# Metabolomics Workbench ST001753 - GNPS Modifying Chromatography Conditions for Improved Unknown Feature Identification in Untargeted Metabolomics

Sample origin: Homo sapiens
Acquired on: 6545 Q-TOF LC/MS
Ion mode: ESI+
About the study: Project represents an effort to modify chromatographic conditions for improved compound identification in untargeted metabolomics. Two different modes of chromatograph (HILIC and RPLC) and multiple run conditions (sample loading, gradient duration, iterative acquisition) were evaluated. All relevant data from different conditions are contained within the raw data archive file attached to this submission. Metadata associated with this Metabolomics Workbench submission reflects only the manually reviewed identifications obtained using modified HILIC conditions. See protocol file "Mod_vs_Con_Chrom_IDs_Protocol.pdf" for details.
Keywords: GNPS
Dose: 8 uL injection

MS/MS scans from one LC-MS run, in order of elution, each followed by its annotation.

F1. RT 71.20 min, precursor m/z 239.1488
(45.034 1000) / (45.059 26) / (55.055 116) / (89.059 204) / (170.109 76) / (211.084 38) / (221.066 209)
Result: Ion C10H23O6+, likely [M+H]+ of C10H22O6; structure open. Class: Organooxygen compounds. Confidence 0.96.
Structure candidates for C10H22O6 [M+H]+, most likely first: pentaethylene glycol, OCCOCCOCCOCCOCCO (21%) | none of these (79%)
Peaks: m/z 45.034 C2H5O+ (loss of C8H18O5) | m/z 55.055 C4H7+ (loss of C6H16O6) | m/z 89.059 C4H9O2+ (loss of C6H14O4)

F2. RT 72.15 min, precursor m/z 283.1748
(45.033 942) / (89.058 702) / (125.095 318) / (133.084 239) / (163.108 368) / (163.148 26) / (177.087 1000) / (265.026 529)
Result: Unknown.

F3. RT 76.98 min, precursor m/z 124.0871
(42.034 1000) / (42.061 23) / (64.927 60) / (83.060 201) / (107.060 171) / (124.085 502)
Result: Not annotated.

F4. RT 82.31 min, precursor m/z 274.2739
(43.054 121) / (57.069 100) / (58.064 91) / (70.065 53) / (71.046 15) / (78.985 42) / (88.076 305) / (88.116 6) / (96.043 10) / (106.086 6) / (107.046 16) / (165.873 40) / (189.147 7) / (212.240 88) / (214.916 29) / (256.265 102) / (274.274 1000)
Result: Ion formula C16H36NO2+; adduct and structure open. Confidence 1.00.
Structure candidates, most likely first: Palmitic acid, CCCCCCCCCCCCCCCC(=O)O as [M+NH4]+ (30%) | Lauryldiethanolamine, CCCCCCCCCCCCN(CCO)CCO as [M+H]+ (16%) | none of these (54%)
Peaks: m/z 43.054 C3H7+ | m/z 57.069 C4H9+ | m/z 58.064 C3H8N+ | m/z 70.065 C4H8N+ | m/z 88.076 C4H10NO+ (loss of C12H26O) | m/z 274.274 C16H36NO2+ precursor

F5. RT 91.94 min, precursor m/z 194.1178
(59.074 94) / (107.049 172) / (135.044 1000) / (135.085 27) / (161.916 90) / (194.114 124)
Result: Ion formula C11H16NO2+; adduct and structure open. Confidence 0.99.
Peaks: m/z 107.049 C7H7O+ (loss of C4H9NO) | m/z 135.044 C8H7O2+ (loss of C3H9N)

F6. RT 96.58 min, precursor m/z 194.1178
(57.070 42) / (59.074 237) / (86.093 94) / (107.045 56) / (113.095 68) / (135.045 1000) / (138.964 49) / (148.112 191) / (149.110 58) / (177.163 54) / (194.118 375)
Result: Ion C11H16NO2+, likely [M+H]+ of C11H15NO2; structure open. Confidence 0.96.
Structure candidates for C11H15NO2 [M+H]+, most likely first: 2-phenyl-2-(propylamino)acetic acid, CCCNC(C(=O)O)c1ccccc1 (12%) | none of these (88%)
Peaks: m/z 57.070 C4H9+ (loss of C7H7NO2) | m/z 135.045 C8H7O2+ (loss of C3H9N) | m/z 148.112 C10H14N+ (loss of CH2O2) | m/z 194.118 C11H16NO2+ precursor

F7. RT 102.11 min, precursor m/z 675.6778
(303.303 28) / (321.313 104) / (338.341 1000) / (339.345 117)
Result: Ion formula C44H87N2O2+; adduct and structure open. Class: Fatty Acyls. Confidence 0.99.
Peaks: m/z 321.313 C22H41O+ | m/z 338.341 C22H44NO+

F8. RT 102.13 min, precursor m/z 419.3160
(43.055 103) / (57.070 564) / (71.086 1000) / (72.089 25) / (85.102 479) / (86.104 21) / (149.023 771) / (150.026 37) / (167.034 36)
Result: [M+H]+ of Bis(3,5,5-trimethylhexyl) phthalate (C26H42O4); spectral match. C(C)(CCOC(=O)c1ccccc1C(=O)OCCC(C)CC(C)(C)C)CC(C)(C)C The isomer Maxacalcitol (C=C1C(=CC=C2CCCC3(C)C2CCC3C(C)OCCC(C)(C)O)CC(O)CC1O) fits about as well.
Peaks: m/z 43.055 C3H7+ | m/z 57.070 C4H9+ | m/z 71.086 C5H11+ | m/z 85.102 C6H13+ | m/z 149.023 C8H5O3+ | m/z 167.034 C8H7O4+

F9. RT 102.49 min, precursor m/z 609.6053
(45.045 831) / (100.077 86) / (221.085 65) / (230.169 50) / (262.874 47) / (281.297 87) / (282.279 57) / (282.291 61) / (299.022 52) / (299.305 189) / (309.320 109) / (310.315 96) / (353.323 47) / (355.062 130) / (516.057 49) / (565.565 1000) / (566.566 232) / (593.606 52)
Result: Unknown.

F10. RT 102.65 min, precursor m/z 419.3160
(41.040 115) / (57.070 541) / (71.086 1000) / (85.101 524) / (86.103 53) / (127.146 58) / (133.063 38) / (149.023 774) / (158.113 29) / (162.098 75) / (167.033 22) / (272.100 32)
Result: The ion is best explained as C26H43O4+.
Peaks: m/z 57.070 C4H9+ | m/z 71.086 C5H11+ | m/z 85.101 C6H13+ | m/z 149.023 C8H5O3+

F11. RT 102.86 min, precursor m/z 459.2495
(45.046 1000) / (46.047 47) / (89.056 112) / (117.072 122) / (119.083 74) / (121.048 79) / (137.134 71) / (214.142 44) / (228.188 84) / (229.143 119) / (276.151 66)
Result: No annotation.

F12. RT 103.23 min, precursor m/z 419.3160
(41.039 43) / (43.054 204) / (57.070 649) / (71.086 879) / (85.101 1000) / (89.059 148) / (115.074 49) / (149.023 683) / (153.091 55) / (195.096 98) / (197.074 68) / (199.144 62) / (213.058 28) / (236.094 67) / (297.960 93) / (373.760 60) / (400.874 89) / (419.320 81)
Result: Bis(3,5,5-trimethylhexyl) phthalate, C26H42O4, [M+H]+, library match (level 2). SMILES CC(CCOC(=O)c1ccccc1C(=O)OCCC(C)CC(C)(C)C)CC(C)(C)C No standard was run, so an isomer is possible.
Peaks: m/z 43.054 C3H7+ | m/z 57.070 C4H9+ | m/z 71.086 C5H11+ | m/z 85.101 C6H13+ | m/z 149.023 C8H5O3+ | m/z 419.320 C26H43O4+ precursor

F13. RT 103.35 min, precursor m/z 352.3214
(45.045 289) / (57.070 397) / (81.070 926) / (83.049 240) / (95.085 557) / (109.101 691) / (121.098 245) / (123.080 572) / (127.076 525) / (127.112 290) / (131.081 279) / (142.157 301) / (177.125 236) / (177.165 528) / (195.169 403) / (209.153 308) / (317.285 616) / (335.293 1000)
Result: Ion formula C22H42NO2+; adduct and structure open. Confidence 0.98.
Peaks: m/z 57.070 C4H9+ | m/z 81.070 C6H9+ | m/z 83.049 C5H7O+ | m/z 95.085 C7H11+ | m/z 109.101 C8H13+ | m/z 123.080 C8H11O+ | m/z 127.076 C7H11O2+ | m/z 127.112 C8H15O+ | m/z 209.153 C13H21O2+ (loss of C9H21N) | m/z 317.285 C22H37O+ (loss of H2O + NH3) | m/z 335.293 C22H39O2+ (loss of NH3)

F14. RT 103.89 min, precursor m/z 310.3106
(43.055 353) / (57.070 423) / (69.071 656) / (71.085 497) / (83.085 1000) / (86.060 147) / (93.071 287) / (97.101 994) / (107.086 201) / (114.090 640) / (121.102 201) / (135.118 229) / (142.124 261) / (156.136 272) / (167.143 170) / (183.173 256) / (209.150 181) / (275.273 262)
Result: Ion formula C20H40NO+; adduct and structure open. Confidence 0.99.
Peaks: m/z 43.055 C3H7+ | m/z 57.070 C4H9+ | m/z 69.071 C5H9+ | m/z 71.085 C5H11+ | m/z 83.085 C6H11+ | m/z 86.060 C4H8NO+ | m/z 97.101 C7H13+ | m/z 107.086 C8H11+ | m/z 121.102 C9H13+ (loss of C11H27NO) | m/z 167.143 C11H19O+ (loss of C9H21N) | m/z 183.173 C12H23O+ (loss of C8H17N) | m/z 275.273 C20H35+ (loss of H2O + NH3)

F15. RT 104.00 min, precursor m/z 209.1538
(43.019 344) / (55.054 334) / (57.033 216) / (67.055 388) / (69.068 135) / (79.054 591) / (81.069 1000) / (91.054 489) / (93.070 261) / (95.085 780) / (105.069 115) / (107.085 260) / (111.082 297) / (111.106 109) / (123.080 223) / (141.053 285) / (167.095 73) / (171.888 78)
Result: Ion formula C13H21O2+; adduct and structure open. Confidence 1.00.
Peaks: m/z 43.019 C2H3O+ (loss of C11H18O) | m/z 55.054 C4H7+ (loss of C9H14O2) | m/z 57.033 C3H5O+ (loss of C10H16O) | m/z 67.055 C5H7+ (loss of C8H14O2) | m/z 79.054 C6H7+ (loss of C7H14O2) | m/z 81.069 C6H9+ (loss of C7H12O2) | m/z 91.054 C7H7+ (loss of C6H14O2) | m/z 93.070 C7H9+ (loss of C6H12O2) | m/z 95.085 C7H11+ (loss of C6H10O2) | m/z 107.085 C8H11+ (loss of C5H10O2) | m/z 123.080 C8H11O+ (loss of C5H10O)

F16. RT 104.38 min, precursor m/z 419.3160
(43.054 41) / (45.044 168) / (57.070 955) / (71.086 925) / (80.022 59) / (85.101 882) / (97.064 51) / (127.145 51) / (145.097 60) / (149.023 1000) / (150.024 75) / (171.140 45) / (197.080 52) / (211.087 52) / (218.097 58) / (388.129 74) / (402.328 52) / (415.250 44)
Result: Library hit: Diisononyl phthalate; C26H42O4; [M+H]+; CC(C)CCCCCCOC(=O)c1ccccc1C(=O)OCCCCCCC(C)C. Could also be Maxacalcitol (C=C1C(=CC=C2CCCC3(C)C2CCC3C(C)OCCC(C)(C)O)CC(O)CC1O).
Peaks: m/z 57.070 C4H9+ | m/z 71.086 C5H11+ | m/z 85.101 C6H13+ | m/z 149.023 C8H5O3+

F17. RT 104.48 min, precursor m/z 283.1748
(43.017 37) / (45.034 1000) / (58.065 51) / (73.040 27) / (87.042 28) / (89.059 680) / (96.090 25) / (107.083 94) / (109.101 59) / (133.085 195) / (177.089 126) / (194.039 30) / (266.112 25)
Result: Hexaethylene glycol, OCCOCCOCCOCCOCCOCCO or a close isomer (C12H26O7, [M+H]+). Class: Organooxygen compounds. Confidence 0.94.
Structure candidates for C12H26O7 [M+H]+, most likely first: Hexaethylene glycol, OCCOCCOCCOCCOCCOCCO (47%) | none of these (53%)
Peaks: m/z 45.034 C2H5O+ | m/z 89.059 C4H9O2+ (loss of C8H18O5) | m/z 109.101 C8H13+ (loss of C4H14O7) | m/z 133.085 C6H13O3+ (loss of C6H14O4)

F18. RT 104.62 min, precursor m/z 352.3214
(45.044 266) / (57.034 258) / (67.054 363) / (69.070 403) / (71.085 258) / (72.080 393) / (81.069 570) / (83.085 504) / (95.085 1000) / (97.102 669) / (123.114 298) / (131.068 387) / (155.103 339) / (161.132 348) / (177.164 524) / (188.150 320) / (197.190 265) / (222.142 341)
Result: Ion formula C22H42NO2+; adduct and structure open. Confidence 0.99.
Peaks: m/z 67.054 C5H7+ | m/z 69.070 C5H9+ | m/z 71.085 C5H11+ | m/z 72.080 C4H10N+ | m/z 81.069 C6H9+ | m/z 83.085 C6H11+ | m/z 95.085 C7H11+ | m/z 97.102 C7H13+ | m/z 161.132 C12H17+ (loss of C10H25NO2) | m/z 177.164 C13H21+ (loss of C9H21NO2) | m/z 197.190 C13H25O+ (loss of C9H17NO)

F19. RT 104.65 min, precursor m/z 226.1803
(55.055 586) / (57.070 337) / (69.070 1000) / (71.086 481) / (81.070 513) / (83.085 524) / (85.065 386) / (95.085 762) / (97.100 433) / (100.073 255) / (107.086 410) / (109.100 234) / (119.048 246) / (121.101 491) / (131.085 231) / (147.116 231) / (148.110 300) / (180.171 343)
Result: Ion formula C13H24NO2+; adduct and structure open. Confidence 1.00.
Peaks: m/z 55.055 C4H7+ (loss of C9H17NO2) | m/z 57.070 C4H9+ (loss of C9H15NO2) | m/z 69.070 C5H9+ (loss of C8H15NO2) | m/z 71.086 C5H11+ (loss of C8H13NO2) | m/z 81.070 C6H9+ (loss of C7H15NO2) | m/z 83.085 C6H11+ (loss of C7H13NO2) | m/z 85.065 C5H9O+ (loss of C8H15NO) | m/z 95.085 C7H11+ (loss of C6H13NO2) | m/z 97.100 C7H13+ (loss of C6H11NO2) | m/z 107.086 C8H11+ (loss of C5H13NO2) | m/z 109.100 C8H13+ (loss of C5H11NO2) | m/z 119.048 C8H7O+ (loss of C5H17NO) | m/z 121.101 C9H13+ (loss of C4H11NO2) | m/z 131.085 C10H11+ (loss of C3H13NO2) | m/z 147.116 C11H15+ (loss of C2H9NO2)

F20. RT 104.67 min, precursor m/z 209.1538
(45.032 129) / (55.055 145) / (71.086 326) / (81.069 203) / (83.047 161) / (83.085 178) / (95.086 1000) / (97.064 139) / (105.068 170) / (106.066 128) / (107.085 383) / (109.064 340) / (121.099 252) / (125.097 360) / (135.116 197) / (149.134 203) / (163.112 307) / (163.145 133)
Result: Ion formula C13H21O2+; adduct and structure open. Confidence 1.00.
Peaks: m/z 55.055 C4H7+ (loss of C9H14O2) | m/z 71.086 C5H11+ (loss of C8H10O2) | m/z 81.069 C6H9+ (loss of C7H12O2) | m/z 83.085 C6H11+ (loss of C7H10O2) | m/z 95.086 C7H11+ (loss of C6H10O2) | m/z 97.064 C6H9O+ (loss of C7H12O) | m/z 107.085 C8H11+ (loss of C5H10O2) | m/z 109.064 C7H9O+ (loss of C6H12O) | m/z 125.097 C8H13O+ (loss of C5H8O) | m/z 135.116 C10H15+ (loss of C3H6O2) | m/z 163.112 C11H15O+ (loss of C2H6O)
